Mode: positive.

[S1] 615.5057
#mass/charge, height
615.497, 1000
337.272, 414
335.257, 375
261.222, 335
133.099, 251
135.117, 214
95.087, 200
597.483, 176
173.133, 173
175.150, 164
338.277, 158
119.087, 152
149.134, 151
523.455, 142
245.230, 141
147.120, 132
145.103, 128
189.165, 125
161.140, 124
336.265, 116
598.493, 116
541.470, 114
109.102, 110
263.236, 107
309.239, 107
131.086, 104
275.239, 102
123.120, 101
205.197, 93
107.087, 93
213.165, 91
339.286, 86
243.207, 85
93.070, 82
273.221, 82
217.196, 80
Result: Ion C39H67O5+, likely [M+H]+ of C39H66O5; structure open. Likely class: Glycerolipids. RT 850 s.
Assigned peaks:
m/z 93.070 C7H9+
m/z 95.087 C7H11+
m/z 107.087 C8H11+
m/z 109.102 C8H13+
m/z 119.087 C9H11+
m/z 131.086 C10H11+
m/z 135.117 C10H15+
m/z 149.134 C11H17+
m/z 173.133 C13H17+
m/z 175.150 C13H19+
m/z 189.165 C14H21+
m/z 205.197 C15H25+
m/z 213.165 C16H21+
m/z 217.196 C16H25+
m/z 261.222 C18H29O+
m/z 263.236 C18H31O+
m/z 273.221 C19H29O+
m/z 275.239 C19H31O+
m/z 309.239 C19H33O3+
m/z 335.257 C21H35O3+
m/z 337.272 C21H37O3+
m/z 339.286 C21H39O3+
m/z 523.455 C36H59O2+
m/z 597.483 C39H65O4+
m/z 615.497 precursor

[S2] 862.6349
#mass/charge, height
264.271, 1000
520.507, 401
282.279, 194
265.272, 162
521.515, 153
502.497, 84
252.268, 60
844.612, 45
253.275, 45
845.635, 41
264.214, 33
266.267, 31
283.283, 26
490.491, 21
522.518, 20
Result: Ion C46H88NO13+, likely [M+H]+ of C46H87NO13; structure open. Likely class: Sphingolipids. RT 869 s.
Assigned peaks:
m/z 252.268 C17H34N+
m/z 264.271 C18H34N+
m/z 282.279 C18H36NO+
m/z 502.497 C34H64NO+
m/z 520.507 C34H66NO2+
m/z 844.612 C46H86NO12+

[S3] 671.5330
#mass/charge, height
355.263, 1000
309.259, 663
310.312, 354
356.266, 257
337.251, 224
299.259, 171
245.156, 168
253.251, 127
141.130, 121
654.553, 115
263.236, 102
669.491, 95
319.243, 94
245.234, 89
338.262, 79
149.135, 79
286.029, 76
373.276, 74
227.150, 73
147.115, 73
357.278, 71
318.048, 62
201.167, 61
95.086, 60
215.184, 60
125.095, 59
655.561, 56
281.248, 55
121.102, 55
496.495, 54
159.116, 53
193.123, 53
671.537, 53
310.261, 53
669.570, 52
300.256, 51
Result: Ion C42H71O6+, likely [M+H]+ of C42H70O6; structure open. RT 885 s.
Structure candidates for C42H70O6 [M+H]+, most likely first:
CCCCCCC(O)CC=CCCCCCCCC(=O)OC1CCC2(C)C(CCC3C2CC(=O)C2(C)C(C(C)CCC(=O)O)CCC32)C1 (in silico), p=13%
other, p=87%
Assigned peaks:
m/z 95.086 C7H11+
m/z 121.102 C9H13+
m/z 125.095 C8H13O+
m/z 147.115 C11H15+
m/z 159.116 C12H15+
m/z 193.123 C12H17O2+
m/z 245.156 C16H21O2+
m/z 253.251 C17H33O+
m/z 263.236 C18H31O+
m/z 281.248 C18H33O2+
m/z 299.259 C18H35O3+
m/z 309.259 C23H33+
m/z 319.243 C24H31+
m/z 337.251 C24H33O+
m/z 355.263 C24H35O2+
m/z 357.278 C24H37O2+
m/z 373.276 C24H37O3+

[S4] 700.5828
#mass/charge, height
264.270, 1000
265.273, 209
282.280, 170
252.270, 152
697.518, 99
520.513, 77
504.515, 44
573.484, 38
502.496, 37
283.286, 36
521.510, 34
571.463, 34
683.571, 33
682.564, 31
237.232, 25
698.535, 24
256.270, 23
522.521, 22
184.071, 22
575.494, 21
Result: Ion C40H78NO8+, likely [M+H]+ of C40H77NO8; structure open. Likely class: Sphingolipids. RT 916 s.
Assigned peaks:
m/z 252.270 C17H34N+
m/z 264.270 C18H34N+
m/z 282.280 C18H36NO+
m/z 504.515 C34H66NO+
m/z 520.513 C34H66NO2+

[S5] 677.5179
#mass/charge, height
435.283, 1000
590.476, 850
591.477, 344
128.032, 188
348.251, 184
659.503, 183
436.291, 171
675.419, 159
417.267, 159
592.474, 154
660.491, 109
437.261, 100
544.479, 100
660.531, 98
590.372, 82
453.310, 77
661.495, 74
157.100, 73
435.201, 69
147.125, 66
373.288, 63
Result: Ion C37H70N2NaO7+, likely [M+Na]+ of C37H70N2O7; structure open. Likely class: Carboxylic acids and derivatives. RT 959 s.
Structure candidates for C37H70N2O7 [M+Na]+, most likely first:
CC(C)CCCCCCCCCCCC(=O)OC(CCCCCCCCCCCC(C)C)CC(=O)NCC(=O)NC(CO)C(=O)O, p=48%
NAGlySer 15:0/17:0, CCCCCCCCCCCCCCC(=O)OC(CCCCCCCC)CCCCCCCC(=O)NCC(=O)NC(CO)C(=O)O, p=7%
CCCC(C)CCCCCCCCCC(CC(=O)NCC(=O)NC(CO)C(=O)O)OC(=O)CCCCCCCCCCCC(C)C, p=5%
other, p=40%
Assigned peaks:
m/z 128.032 C3H7NNaO3+
m/z 435.283 C22H40N2NaO5+
m/z 437.261 C21H38N2NaO6+
m/z 659.503 C37H68N2NaO6+

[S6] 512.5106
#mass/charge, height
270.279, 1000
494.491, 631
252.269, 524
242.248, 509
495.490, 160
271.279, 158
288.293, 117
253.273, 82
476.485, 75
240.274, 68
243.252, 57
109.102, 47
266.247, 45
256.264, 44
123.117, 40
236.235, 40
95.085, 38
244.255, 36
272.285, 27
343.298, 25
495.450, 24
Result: Ion C32H66NO3+, likely [M+H]+ of C32H65NO3; structure open. RT 960 s.
Assigned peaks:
m/z 109.102 C8H13+
m/z 123.117 C9H15+
m/z 242.248 C15H32NO+
m/z 252.269 C17H34N+
m/z 256.264 C16H34NO+
m/z 266.247 C17H32NO+
m/z 270.279 C17H36NO+
m/z 288.293 C17H38NO2+
m/z 476.485 C32H62NO+
m/z 494.491 C32H64NO2+

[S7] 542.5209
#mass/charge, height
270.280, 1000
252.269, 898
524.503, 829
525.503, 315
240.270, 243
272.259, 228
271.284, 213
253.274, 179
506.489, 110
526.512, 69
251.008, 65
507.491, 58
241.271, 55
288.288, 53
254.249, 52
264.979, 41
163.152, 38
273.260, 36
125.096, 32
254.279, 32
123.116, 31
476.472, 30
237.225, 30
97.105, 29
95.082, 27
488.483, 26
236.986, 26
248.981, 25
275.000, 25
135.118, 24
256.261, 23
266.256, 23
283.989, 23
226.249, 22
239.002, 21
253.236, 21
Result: Ion C33H68NO4+, likely [M+H]+ of C33H67NO4; structure open. Likely class: Sphingolipids. RT 965 s.
Assigned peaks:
m/z 240.270 C16H34N+
m/z 252.269 C17H34N+
m/z 254.249 C16H32NO+
m/z 270.280 C17H36NO+
m/z 272.259 C16H34NO2+
m/z 288.288 C17H38NO2+
m/z 506.489 C33H64NO2+
m/z 524.503 C33H66NO3+

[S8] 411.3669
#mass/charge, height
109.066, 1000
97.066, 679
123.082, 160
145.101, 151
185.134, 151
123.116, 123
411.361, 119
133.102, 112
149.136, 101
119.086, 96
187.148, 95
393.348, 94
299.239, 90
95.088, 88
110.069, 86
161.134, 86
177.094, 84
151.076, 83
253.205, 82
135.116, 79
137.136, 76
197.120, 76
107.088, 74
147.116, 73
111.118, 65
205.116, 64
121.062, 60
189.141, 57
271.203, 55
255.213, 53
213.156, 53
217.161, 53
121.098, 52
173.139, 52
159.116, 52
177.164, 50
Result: Ion C29H47O+, likely [M+H]+ of C29H46O; structure open. Likely class: Steroids and steroid derivatives. RT 966 s.
Structure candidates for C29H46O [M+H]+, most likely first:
Stigmasta-4,22-dien-3-one, CCC(C=CC(C)C1CCC2C3CCC4=CC(=O)CCC4(C)C3CCC12C)C(C)C, p=21%
C=C(CCC(C)C1CCC2C3CCC4=CC(=O)CCC4(C)C3CCC12C)C(C)CC, p=3%
other, p=76%
Assigned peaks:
m/z 97.066 C6H9O+
m/z 109.066 C7H9O+
m/z 111.118 C8H15+
m/z 119.086 C9H11+
m/z 123.082 C8H11O+
m/z 123.116 C9H15+
m/z 133.102 C10H13+
m/z 135.116 C10H15+
m/z 145.101 C11H13+
m/z 147.116 C11H15+
m/z 159.116 C12H15+
m/z 161.134 C12H17+
m/z 177.164 C13H21+
m/z 185.134 C14H17+
m/z 187.148 C14H19+
m/z 217.161 C15H21O+
m/z 255.213 C19H27+
m/z 271.203 C19H27O+
m/z 299.239 C21H31O+
m/z 393.348 C29H45+
m/z 411.361 precursor

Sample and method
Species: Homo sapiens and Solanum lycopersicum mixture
Mass spectrometer: maXis
This injection: serum percent: 0; material: mixture of human serum (NIST SRM 1950), human fecal extracts and tomato seedling extract; extract: 70/30 methanol/water, SPE Oasis HLB
Data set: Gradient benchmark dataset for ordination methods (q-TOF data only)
